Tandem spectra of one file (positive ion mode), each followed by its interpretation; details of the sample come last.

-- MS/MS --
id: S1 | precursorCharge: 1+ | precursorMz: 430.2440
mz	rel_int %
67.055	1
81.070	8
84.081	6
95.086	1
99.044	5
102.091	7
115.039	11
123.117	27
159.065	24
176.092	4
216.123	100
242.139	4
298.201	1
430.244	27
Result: Composition C21H36NO8+; not identified further. Retention 4.7 min.
Peak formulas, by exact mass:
430.244: C21H36NO8+ precursor
216.123: C10H18NO4+
159.065: C7H11O4+
123.117: C9H15+
115.039: C5H7O3+
102.091: C5H12NO+
99.044: C5H7O2+
84.081: C5H10N+
81.070: C6H9+

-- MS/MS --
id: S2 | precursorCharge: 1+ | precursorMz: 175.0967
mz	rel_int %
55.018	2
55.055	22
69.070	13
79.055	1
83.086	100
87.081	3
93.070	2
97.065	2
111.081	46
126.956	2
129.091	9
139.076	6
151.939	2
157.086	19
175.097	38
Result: C8H14O4, seen as [M+H]+. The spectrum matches Suberic acid, O=C(O)CCCCCCC(=O)O (MSI level 2). Retention 4.7 min.
Peak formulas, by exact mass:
175.097: C8H15O4+ precursor
157.086: C8H13O3+ (H2O lost)
139.076: C8H11O2+ (2 H2O lost)
129.091: C7H13O2+ (CH2O2 lost)
111.081: C7H11O+ (CH2O2 + H2O lost)
97.065: C6H9O+ (C2H6O3 lost)
93.070: C7H9+ (CH6O4 lost)
87.081: C5H11O+ (C3H4O3 lost)
83.086: C6H11+ (C2H4O4 lost)
69.070: C5H9+
55.055: C4H7+
55.018: C3H3O+

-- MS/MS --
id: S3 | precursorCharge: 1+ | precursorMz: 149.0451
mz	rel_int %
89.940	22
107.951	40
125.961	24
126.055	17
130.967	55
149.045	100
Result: No annotation. Retention 4.8 min.

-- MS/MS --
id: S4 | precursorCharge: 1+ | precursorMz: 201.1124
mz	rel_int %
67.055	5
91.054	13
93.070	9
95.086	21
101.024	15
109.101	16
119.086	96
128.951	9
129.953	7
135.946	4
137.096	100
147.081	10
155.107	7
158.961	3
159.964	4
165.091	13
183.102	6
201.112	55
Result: Composition C10H17O4+; not identified further. Retention 5.3 min.
Peak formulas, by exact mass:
201.112: C10H17O4+ precursor
183.102: C10H15O3+ (H2O lost)
165.091: C10H13O2+ (2 H2O lost)
155.107: C9H15O2+ (CH2O2 lost)
147.081: C10H11O+ (3 H2O lost)
137.096: C9H13O+ (CH2O2 + H2O lost)
119.086: C9H11+ (CH6O4 lost)
109.101: C8H13+ (C2H4O4 lost)
101.024: C4H5O3+
95.086: C7H11+
93.070: C7H9+
91.054: C7H7+
67.055: C5H7+

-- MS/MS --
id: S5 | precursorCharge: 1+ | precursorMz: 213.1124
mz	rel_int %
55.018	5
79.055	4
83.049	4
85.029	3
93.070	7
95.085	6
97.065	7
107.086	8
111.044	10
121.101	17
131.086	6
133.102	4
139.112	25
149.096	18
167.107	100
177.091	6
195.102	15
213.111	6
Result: Likely formula C11H16O4 ([M+H]+, ion C11H17O4+). Retention 5.5 min.
Peak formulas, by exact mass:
213.111: C11H17O4+ precursor
195.102: C11H15O3+ (H2O lost)
177.091: C11H13O2+ (2 H2O lost)
167.107: C10H15O2+ (CH2O2 lost)
149.096: C10H13O+ (CH2O2 + H2O lost)
139.112: C9H15O+ (C2H2O3 lost)
131.086: C10H11+ (CH6O4 lost)
111.044: C6H7O2+
107.086: C8H11+
97.065: C6H9O+
95.085: C7H11+
93.070: C7H9+
83.049: C5H7O+
55.018: C3H3O+
Chance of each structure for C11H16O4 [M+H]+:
3,4-Methyleneazelaic acid, C=C(CCCCC(=O)O)C(=C)CC(=O)O, p=0.10
other, p=0.90

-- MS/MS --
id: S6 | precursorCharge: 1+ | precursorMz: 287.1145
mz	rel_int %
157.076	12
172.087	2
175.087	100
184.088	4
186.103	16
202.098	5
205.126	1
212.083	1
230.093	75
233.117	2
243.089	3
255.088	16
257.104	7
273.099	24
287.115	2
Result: Likely formula C14H14N4O3 ([M+H]+, ion C14H15N4O3+). Retention 5.7 min.
Peak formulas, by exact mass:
287.115: C14H15N4O3+ precursor
273.099: C13H13N4O3+ (CH2 lost)
257.104: C13H13N4O2+ (CH2O lost)
255.088: C13H11N4O2+ (CH4O lost)
230.093: C12H12N3O2+ (C2H3NO lost)
202.098: C11H12N3O+ (C3H3NO2 lost)
186.103: C11H12N3+
175.087: C10H11N2O+
157.076: C10H9N2+
Chance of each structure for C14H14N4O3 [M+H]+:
10-(methoxymethyl)-7,8-dimethylbenzo[g]pteridine-2,4-dione, COCn1c2nc(=O)[nH]c(=O)c-2nc2cc(C)c(C)cc21, p=0.32
10-(2-hydroxyethyl)-7,8-dimethylbenzo[g]pteridine-2,4-dione, Cc1cc2nc3c(=O)[nH]c(=O)nc-3n(CCO)c2cc1C, p=0.08
COCn1c(=O)nc(O)c2nc3cc(C)c(C)cc3nc21 (in silico), p=0.04
Cc1cc2c(cc1C)[n+]([O-])c1c(=O)n(C)c(=O)nc-1n2C, p=0.03
other, p=0.53

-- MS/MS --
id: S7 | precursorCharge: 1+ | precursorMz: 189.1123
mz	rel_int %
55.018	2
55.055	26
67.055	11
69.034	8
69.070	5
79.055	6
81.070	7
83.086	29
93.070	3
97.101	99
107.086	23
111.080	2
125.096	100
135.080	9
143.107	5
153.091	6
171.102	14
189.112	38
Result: Putatively Azelaic acid (C9H16O4, [M+H]+): O=C(O)CCCCCCCC(=O)O. Retention 5.8 min.
Peak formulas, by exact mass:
189.112: C9H17O4+ precursor
171.102: C9H15O3+ (H2O lost)
153.091: C9H13O2+ (2 H2O lost)
143.107: C8H15O2+ (CH2O2 lost)
135.080: C9H11O+ (3 H2O lost)
125.096: C8H13O+ (CH2O2 + H2O lost)
111.080: C7H11O+ (C2H6O3 lost)
107.086: C8H11+ (CH6O4 lost)
97.101: C7H13+ (C2H4O4 lost)
93.070: C7H9+ (C2H8O4 lost)
83.086: C6H11+
81.070: C6H9+
79.055: C6H7+
69.070: C5H9+
69.034: C4H5O+
67.055: C5H7+
55.055: C4H7+
55.018: C3H3O+

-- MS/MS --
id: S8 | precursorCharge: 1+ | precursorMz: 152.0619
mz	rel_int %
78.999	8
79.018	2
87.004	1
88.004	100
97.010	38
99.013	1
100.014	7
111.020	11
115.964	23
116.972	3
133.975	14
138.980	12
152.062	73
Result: Unassigned. Retention 5.8 min.

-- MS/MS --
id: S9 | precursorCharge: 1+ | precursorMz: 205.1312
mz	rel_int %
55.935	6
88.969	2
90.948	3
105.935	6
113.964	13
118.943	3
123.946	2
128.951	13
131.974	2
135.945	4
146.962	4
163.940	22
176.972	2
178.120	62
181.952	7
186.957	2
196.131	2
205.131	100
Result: Composition C10H18N2NaO+; not identified further. Another ion of the same compound would help confirm this. Retention 5.9 min.
Peak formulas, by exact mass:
205.131: C10H18N2NaO+ precursor
178.120: C9H17NNaO+ (HCN lost)

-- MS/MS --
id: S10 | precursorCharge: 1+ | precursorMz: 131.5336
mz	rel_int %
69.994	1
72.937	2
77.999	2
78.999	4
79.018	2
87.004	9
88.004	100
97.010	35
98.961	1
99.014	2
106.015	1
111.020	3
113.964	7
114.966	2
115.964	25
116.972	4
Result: No confident match or formula. Retention 5.9 min.

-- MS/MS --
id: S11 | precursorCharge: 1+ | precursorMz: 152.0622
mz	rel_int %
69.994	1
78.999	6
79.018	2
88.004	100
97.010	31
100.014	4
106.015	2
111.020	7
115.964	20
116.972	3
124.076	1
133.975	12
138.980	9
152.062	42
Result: No annotation. Retention 6.0 min.

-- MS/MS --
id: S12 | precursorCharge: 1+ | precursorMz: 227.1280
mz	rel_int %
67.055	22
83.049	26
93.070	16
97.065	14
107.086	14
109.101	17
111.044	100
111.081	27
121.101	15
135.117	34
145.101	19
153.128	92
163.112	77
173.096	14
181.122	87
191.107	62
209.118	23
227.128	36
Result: Composition C12H19O4+; not identified further. Retention 6.4 min.
Peak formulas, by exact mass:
227.128: C12H19O4+ precursor
209.118: C12H17O3+ (H2O lost)
191.107: C12H15O2+ (2 H2O lost)
181.122: C11H17O2+ (CH2O2 lost)
173.096: C12H13O+ (3 H2O lost)
163.112: C11H15O+ (CH2O2 + H2O lost)
153.128: C10H17O+ (C2H2O3 lost)
145.101: C11H13+ (CH6O4 lost)
135.117: C10H15+ (C2H4O4 lost)
111.081: C7H11O+
111.044: C6H7O2+
109.101: C8H13+
107.086: C8H11+
97.065: C6H9O+
93.070: C7H9+
83.049: C5H7O+
67.055: C5H7+

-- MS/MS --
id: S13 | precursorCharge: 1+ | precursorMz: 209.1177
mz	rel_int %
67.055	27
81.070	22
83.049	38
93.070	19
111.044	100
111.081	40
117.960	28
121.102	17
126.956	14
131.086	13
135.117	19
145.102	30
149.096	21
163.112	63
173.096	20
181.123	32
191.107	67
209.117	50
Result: Composition C12H17O3+; not identified further. May be an in-source fragment of S12. Retention 6.4 min.
Peak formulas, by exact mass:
209.117: C12H17O3+ precursor
191.107: C12H15O2+ (H2O lost)
181.123: C11H17O2+ (CO lost)
173.096: C12H13O+ (2 H2O lost)
163.112: C11H15O+ (CH2O2 lost)
149.096: C10H13O+ (C2H4O2 lost)
145.102: C11H13+ (CH2O2 + H2O lost)
135.117: C10H15+ (C2H2O3 lost)
131.086: C10H11+ (C2H6O3 lost)
111.081: C7H11O+ (C5H6O2 lost)
111.044: C6H7O2+ (C6H10O lost)
93.070: C7H9+
83.049: C5H7O+
81.070: C6H9+
67.055: C5H7+

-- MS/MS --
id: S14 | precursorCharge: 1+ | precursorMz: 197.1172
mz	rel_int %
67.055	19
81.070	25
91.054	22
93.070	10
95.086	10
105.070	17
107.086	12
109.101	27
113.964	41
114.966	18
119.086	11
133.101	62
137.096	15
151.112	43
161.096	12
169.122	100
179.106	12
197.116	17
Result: Composition C11H17O3+; not identified further. Retention 6.4 min.
Peak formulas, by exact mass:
197.116: C11H17O3+ precursor
179.106: C11H15O2+ (H2O lost)
169.122: C10H17O2+ (CO lost)
161.096: C11H13O+ (2 H2O lost)
151.112: C10H15O+ (CH2O2 lost)
137.096: C9H13O+ (C2H4O2 lost)
133.101: C10H13+ (CH2O2 + H2O lost)
119.086: C9H11+ (C2H6O3 lost)
109.101: C8H13+ (C3H4O3 lost)
107.086: C8H11+ (C3H6O3 lost)
105.070: C8H9+ (C3H8O3 lost)
95.086: C7H11+
93.070: C7H9+
91.054: C7H7+
81.070: C6H9+
67.055: C5H7+

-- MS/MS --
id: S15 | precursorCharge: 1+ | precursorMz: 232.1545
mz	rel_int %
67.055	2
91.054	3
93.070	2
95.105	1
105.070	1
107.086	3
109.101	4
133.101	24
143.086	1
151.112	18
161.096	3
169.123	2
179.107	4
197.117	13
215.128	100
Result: Composition C11H22NO4+; not identified further. Retention 6.5 min.
Peak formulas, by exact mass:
215.128: C11H19O4+ (NH3 lost)
197.117: C11H17O3+ (H2O + NH3 lost)
151.112: C10H15O+ (CH7NO3 lost)
133.101: C10H13+ (CH9NO4 lost)
109.101: C8H13+

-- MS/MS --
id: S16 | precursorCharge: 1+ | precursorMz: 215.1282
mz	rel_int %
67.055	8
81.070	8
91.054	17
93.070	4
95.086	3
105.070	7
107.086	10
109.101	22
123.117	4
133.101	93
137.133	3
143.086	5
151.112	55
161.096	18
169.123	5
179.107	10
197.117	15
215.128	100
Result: Composition C11H19O4+; not identified further. Retention 6.5 min.
Peak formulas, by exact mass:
215.128: C11H19O4+ precursor
197.117: C11H17O3+ (H2O lost)
179.107: C11H15O2+ (2 H2O lost)
169.123: C10H17O2+ (CH2O2 lost)
161.096: C11H13O+ (3 H2O lost)
151.112: C10H15O+ (CH2O2 + H2O lost)
143.086: C11H11+ (H8O4 lost)
133.101: C10H13+ (CH6O4 lost)
123.117: C9H15+ (C2H4O4 lost)
109.101: C8H13+
107.086: C8H11+
105.070: C8H9+
93.070: C7H9+
91.054: C7H7+
81.070: C6H9+
67.055: C5H7+

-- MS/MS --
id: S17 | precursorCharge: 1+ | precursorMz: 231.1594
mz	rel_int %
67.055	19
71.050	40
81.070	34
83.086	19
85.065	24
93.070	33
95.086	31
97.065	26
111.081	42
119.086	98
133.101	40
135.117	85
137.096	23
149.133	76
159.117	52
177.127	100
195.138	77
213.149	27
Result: Likely formula C12H22O4 ([M+H]+, ion C12H23O4+). Retention 6.5 min.
Peak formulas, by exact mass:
213.149: C12H21O3+ (H2O lost)
195.138: C12H19O2+ (2 H2O lost)
177.127: C12H17O+ (3 H2O lost)
159.117: C12H15+ (H8O4 lost)
149.133: C11H17+ (CH6O4 lost)
137.096: C9H13O+ (C3H10O3 lost)
135.117: C10H15+ (C2H8O4 lost)
133.101: C10H13+ (C2H10O4 lost)
119.086: C9H11+
111.081: C7H11O+
97.065: C6H9O+
95.086: C7H11+
93.070: C7H9+
85.065: C5H9O+
83.086: C6H11+
81.070: C6H9+
71.050: C4H7O+
67.055: C5H7+

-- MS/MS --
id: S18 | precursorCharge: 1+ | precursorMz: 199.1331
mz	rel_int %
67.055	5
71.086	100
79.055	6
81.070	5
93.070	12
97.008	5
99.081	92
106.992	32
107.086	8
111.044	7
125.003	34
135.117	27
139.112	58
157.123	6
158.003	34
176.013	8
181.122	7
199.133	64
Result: Composition C11H19O3+; not identified further. Retention 6.7 min.
Peak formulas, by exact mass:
199.133: C11H19O3+ precursor
181.122: C11H17O2+ (H2O lost)
157.123: C9H17O2+ (C2H2O lost)
139.112: C9H15O+ (C2H4O2 lost)
135.117: C10H15+ (CH2O2 + H2O lost)
111.044: C6H7O2+ (C5H12O lost)
107.086: C8H11+ (C3H8O3 lost)
99.081: C6H11O+
93.070: C7H9+
81.070: C6H9+
79.055: C6H7+
71.086: C5H11+
67.055: C5H7+

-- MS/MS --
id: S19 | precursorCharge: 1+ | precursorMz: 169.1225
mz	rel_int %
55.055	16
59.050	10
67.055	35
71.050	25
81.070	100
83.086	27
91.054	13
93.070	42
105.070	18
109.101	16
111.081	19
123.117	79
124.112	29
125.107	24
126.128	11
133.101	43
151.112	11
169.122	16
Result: Composition C10H17O2+; not identified further. Retention 6.7 min.
Peak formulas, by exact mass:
169.122: C10H17O2+ precursor
151.112: C10H15O+ (H2O lost)
133.101: C10H13+ (2 H2O lost)
123.117: C9H15+ (CH2O2 lost)
111.081: C7H11O+ (C3H6O lost)
109.101: C8H13+ (C2H4O2 lost)
105.070: C8H9+ (C2H8O2 lost)
93.070: C7H9+ (C3H8O2 lost)
91.054: C7H7+ (C3H10O2 lost)
83.086: C6H11+ (C4H6O2 lost)
81.070: C6H9+ (C4H8O2 lost)
71.050: C4H7O+ (C6H10O lost)
67.055: C5H7+
59.050: C3H7O+
55.055: C4H7+

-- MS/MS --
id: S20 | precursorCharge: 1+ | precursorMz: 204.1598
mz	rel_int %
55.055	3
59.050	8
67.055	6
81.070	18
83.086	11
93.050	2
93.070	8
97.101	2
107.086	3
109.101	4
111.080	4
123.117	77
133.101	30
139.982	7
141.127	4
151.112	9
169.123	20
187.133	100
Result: Composition C10H22NO3+; not identified further. Retention 6.7 min.
Peak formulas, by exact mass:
187.133: C10H19O3+ (NH3 lost)
169.123: C10H17O2+ (H2O + NH3 lost)
151.112: C10H15O+ (2 H2O + NH3 lost)
133.101: C10H13+ (H9NO3 lost)
123.117: C9H15+ (CH7NO3 lost)
111.080: C7H11O+ (C3H11NO2 lost)
93.070: C7H9+
83.086: C6H11+
81.070: C6H9+
67.055: C5H7+
59.050: C3H7O+

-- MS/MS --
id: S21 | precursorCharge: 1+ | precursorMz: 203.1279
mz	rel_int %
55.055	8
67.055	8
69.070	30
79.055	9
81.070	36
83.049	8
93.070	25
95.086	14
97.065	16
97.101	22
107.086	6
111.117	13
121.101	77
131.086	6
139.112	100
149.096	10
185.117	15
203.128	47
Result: Neutral formula C10H18O4 ([M+H]+); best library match Sebacic acid, SMILES O=C(O)CCCCCCCCC(=O)O. Retention 6.8 min.
Peak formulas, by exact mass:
203.128: C10H19O4+ precursor
149.096: C10H13O+ (3 H2O lost)
139.112: C9H15O+ (CH2O2 + H2O lost)
131.086: C10H11+ (H8O4 lost)
111.117: C8H15+ (C2H4O4 lost)
107.086: C8H11+ (C2H8O4 lost)
97.101: C7H13+
97.065: C6H9O+
95.086: C7H11+
93.070: C7H9+
83.049: C5H7O+
81.070: C6H9+
79.055: C6H7+
69.070: C5H9+
67.055: C5H7+
55.055: C4H7+

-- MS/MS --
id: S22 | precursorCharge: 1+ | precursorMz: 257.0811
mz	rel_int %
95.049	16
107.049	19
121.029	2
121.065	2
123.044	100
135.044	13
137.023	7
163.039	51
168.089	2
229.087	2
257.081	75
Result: [M+H]+ of Dihydrodaidzein (C15H12O4); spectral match. O=C1c2ccc(O)cc2OCC1c1ccc(O)cc1. Retention 6.8 min.
Peak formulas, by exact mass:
257.081: C15H13O4+ precursor
229.087: C14H13O3+ (CO lost)
163.039: C9H7O3+ (*C1COc2cc(O)ccc2C1=O)
137.023: C7H5O3+
135.044: C8H7O2+
123.044: C7H7O2+
121.065: C8H9O+
121.029: C7H5O2+
107.049: C7H7O+
95.049: C6H7O+ (*c1ccc(O)cc1)

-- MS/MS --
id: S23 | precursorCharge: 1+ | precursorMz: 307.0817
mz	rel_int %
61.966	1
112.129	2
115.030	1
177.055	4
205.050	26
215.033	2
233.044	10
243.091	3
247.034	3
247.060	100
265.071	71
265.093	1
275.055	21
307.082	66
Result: Composition C15H15O7+; not identified further. Retention 7.2 min.
Peak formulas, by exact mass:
307.082: C15H15O7+ precursor
275.055: C14H11O6+ (CH4O lost)
265.071: C13H13O6+ (C2H2O lost)
247.060: C13H11O5+ (C2H4O2 lost)
233.044: C12H9O5+ (C3H6O2 lost)
205.050: C11H9O4+

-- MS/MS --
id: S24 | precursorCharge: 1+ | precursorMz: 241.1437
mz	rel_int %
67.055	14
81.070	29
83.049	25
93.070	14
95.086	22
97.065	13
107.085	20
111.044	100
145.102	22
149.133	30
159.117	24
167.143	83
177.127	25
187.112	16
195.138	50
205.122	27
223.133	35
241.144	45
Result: Composition C13H21O4+; not identified further. Retention 7.2 min.
Peak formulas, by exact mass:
241.144: C13H21O4+ precursor
223.133: C13H19O3+ (H2O lost)
205.122: C13H17O2+ (2 H2O lost)
195.138: C12H19O2+ (CH2O2 lost)
187.112: C13H15O+ (3 H2O lost)
177.127: C12H17O+ (CH2O2 + H2O lost)
167.143: C11H19O+ (C2H2O3 lost)
159.117: C12H15+ (CH6O4 lost)
149.133: C11H17+ (C2H4O4 lost)
145.102: C11H13+ (C2H8O4 lost)
111.044: C6H7O2+
107.085: C8H11+
97.065: C6H9O+
95.086: C7H11+
93.070: C7H9+
83.049: C5H7O+
81.070: C6H9+
67.055: C5H7+

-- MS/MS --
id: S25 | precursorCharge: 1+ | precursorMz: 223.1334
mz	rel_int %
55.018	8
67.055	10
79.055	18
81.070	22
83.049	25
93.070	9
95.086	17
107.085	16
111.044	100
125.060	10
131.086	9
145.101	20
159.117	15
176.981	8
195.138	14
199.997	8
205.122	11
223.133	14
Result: Composition C13H19O3+; not identified further. Possibly an in-source product of S24. Retention 7.2 min.
Peak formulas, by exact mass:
223.133: C13H19O3+ precursor
205.122: C13H17O2+ (H2O lost)
195.138: C12H19O2+ (CO lost)
159.117: C12H15+ (CH2O2 + H2O lost)
145.101: C11H13+ (C2H6O3 lost)
131.086: C10H11+ (C3H8O3 lost)
125.060: C7H9O2+ (C6H10O lost)
111.044: C6H7O2+
107.085: C8H11+
95.086: C7H11+
93.070: C7H9+
83.049: C5H7O+
81.070: C6H9+
79.055: C6H7+
67.055: C5H7+
55.018: C3H3O+

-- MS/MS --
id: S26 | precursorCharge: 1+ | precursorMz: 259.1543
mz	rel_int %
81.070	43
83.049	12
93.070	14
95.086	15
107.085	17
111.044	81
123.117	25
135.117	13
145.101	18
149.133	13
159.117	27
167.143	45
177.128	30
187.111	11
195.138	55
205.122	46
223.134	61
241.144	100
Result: Likely formula C13H22O5 ([M+H]+, ion C13H23O5+). Retention 7.3 min.
Peak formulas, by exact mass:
241.144: C13H21O4+ (H2O lost)
223.134: C13H19O3+ (2 H2O lost)
205.122: C13H17O2+ (3 H2O lost)
195.138: C12H19O2+ (CH2O2 + H2O lost)
187.111: C13H15O+ (H8O4 lost)
177.128: C12H17O+ (CH6O4 lost)
167.143: C11H19O+ (C2H4O4 lost)
159.117: C12H15+
149.133: C11H17+
145.101: C11H13+
135.117: C10H15+
123.117: C9H15+
111.044: C6H7O2+
107.085: C8H11+
95.086: C7H11+
93.070: C7H9+
83.049: C5H7O+
81.070: C6H9+
Chance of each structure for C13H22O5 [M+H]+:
O=C(O)CCCCCCCCC(=O)CCC(=O)O (in silico), p=0.12
7-oxotridecanedioic acid, O=C(O)CCCCCC(=O)CCCCCC(=O)O, p=0.04
other, p=0.84

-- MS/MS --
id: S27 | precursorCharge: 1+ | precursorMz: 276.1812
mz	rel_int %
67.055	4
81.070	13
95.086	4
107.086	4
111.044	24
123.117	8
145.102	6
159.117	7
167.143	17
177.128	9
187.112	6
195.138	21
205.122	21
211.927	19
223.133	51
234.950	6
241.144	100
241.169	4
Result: Likely formula C13H22O5 ([M+NH4]+, ion C13H26NO5+). Retention 7.3 min.
Peak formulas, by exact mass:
241.144: C13H21O4+ (H2O + NH3 lost)
223.133: C13H19O3+ (2 H2O + NH3 lost)
205.122: C13H17O2+ (H9NO3 lost)
195.138: C12H19O2+ (CH7NO3 lost)
187.112: C13H15O+ (H11NO4 lost)
177.128: C12H17O+ (CH9NO4 lost)
167.143: C11H19O+
159.117: C12H15+
145.102: C11H13+
123.117: C9H15+
111.044: C6H7O2+
107.086: C8H11+
81.070: C6H9+
Chance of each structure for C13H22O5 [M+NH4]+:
6-oxotridecanedioic acid, O=C(O)CCCCCCC(=O)CCCCC(=O)O, p=0.23
2-oxotridecanedioic acid, O=C(O)CCCCCCCCCCC(=O)C(=O)O, p=0.08
7-oxotridecanedioic acid, O=C(O)CCCCCC(=O)CCCCCC(=O)O, p=0.05
O=C(O)CCCCCCCC(=O)CCCC(=O)O (in silico), p=0.03
other, p=0.61

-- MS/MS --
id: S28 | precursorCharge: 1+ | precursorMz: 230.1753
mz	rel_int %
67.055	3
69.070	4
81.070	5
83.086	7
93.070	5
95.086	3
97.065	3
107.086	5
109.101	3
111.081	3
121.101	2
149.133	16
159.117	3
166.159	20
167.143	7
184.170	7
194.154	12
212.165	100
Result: Likely formula C12H23NO3 ([M+H]+, ion C12H24NO3+). Retention 7.3 min.
Peak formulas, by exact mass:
212.165: C12H22NO2+ (H2O lost)
194.154: C12H20NO+ (2 H2O lost)
184.170: C11H22NO+ (CH2O2 lost)
167.143: C11H19O+ (CH5NO2 lost)
166.159: C11H20N+ (CH2O2 + H2O lost)
149.133: C11H17+ (CH7NO3 lost)
107.086: C8H11+
93.070: C7H9+
83.086: C6H11+
81.070: C6H9+
69.070: C5H9+
Chance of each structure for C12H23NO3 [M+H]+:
12-amino-12-oxododecanoic acid, NC(=O)CCCCCCCCCCC(=O)O (in silico), p=0.21
other, p=0.79

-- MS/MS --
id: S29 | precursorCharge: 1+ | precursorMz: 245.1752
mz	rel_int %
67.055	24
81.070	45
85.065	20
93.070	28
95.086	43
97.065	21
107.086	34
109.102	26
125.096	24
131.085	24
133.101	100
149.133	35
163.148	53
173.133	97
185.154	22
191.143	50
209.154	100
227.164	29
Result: Likely formula C13H24O4 ([M+H]+, ion C13H25O4+). Retention 7.4 min.
Peak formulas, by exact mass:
227.164: C13H23O3+ (H2O lost)
209.154: C13H21O2+ (2 H2O lost)
191.143: C13H19O+ (3 H2O lost)
185.154: C11H21O2+ (C2H4O2 lost)
173.133: C13H17+ (H8O4 lost)
163.148: C12H19+ (CH6O4 lost)
149.133: C11H17+ (C2H8O4 lost)
133.101: C10H13+
131.085: C10H11+
125.096: C8H13O+
109.102: C8H13+
107.086: C8H11+
97.065: C6H9O+
95.086: C7H11+
93.070: C7H9+
85.065: C5H9O+
81.070: C6H9+
67.055: C5H7+
Chance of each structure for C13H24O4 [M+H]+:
Brassylic acid, O=C(O)CCCCCCCCCCCC(=O)O, p=0.20
CC(=O)CCCCCCCCC(O)CC(=O)O (in silico), p=0.03
other, p=0.77

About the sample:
Mass spectrometer: Q Exactive
This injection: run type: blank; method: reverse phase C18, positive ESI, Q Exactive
Dataset: Burger ingredients common human diet
Repository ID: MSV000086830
